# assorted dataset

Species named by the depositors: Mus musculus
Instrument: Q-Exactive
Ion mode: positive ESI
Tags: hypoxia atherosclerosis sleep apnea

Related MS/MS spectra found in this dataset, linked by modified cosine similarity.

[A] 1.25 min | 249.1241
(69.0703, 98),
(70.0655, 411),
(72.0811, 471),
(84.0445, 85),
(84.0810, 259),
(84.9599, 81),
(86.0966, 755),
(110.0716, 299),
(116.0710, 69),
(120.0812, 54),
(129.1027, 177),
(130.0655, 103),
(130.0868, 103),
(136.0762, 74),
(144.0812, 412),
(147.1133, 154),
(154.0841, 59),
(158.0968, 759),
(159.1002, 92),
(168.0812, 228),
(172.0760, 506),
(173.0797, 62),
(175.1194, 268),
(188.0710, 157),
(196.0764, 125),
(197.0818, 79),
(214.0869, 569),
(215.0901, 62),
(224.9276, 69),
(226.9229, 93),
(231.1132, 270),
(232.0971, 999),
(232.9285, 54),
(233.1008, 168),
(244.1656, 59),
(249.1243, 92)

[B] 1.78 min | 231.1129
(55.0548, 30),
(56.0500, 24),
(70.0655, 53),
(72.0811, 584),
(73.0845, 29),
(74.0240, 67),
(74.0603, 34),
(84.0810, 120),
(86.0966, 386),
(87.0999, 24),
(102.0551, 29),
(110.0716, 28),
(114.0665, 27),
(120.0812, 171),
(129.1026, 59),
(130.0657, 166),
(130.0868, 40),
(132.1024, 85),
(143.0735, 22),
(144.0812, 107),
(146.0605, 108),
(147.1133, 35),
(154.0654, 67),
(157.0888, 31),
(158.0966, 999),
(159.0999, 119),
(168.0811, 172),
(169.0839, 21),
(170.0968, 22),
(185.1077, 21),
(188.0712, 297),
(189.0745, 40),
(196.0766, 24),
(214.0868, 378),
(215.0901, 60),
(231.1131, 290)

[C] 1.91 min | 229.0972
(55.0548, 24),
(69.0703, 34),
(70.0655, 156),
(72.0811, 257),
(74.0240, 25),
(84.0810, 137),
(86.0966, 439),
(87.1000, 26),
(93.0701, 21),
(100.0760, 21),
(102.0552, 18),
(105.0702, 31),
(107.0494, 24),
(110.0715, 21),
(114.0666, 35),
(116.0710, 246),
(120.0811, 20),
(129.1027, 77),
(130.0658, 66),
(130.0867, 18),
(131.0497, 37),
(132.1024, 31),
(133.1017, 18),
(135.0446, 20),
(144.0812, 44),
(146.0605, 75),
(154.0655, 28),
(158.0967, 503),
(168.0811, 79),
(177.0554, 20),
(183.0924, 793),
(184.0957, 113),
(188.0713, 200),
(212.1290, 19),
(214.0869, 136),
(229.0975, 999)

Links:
C to B: +2.0156, +H2
B to A: +18.0112, +H2O

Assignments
B: Formula C13H14N2O2, ion [M+H]+. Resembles Tetrahydroharman-3-carboxylic acid (CC1NC(C(=O)O)Cc2c1[nH]c1ccccc21) but not peak for peak; possibly an isomer.
C: The ion is C13H13N2O2+. Estimated probability 0.98.
A: Main product ions: 232.0971 C13H14NO3+, 214.0869 C13H12NO2+, 172.0760 C11H10NO+, 158.0968 C11H12N+, 86.0966 C5H12N+, 72.0811 C4H10N+. The ion is C13H17N2O3+. Estimated probability 0.94.
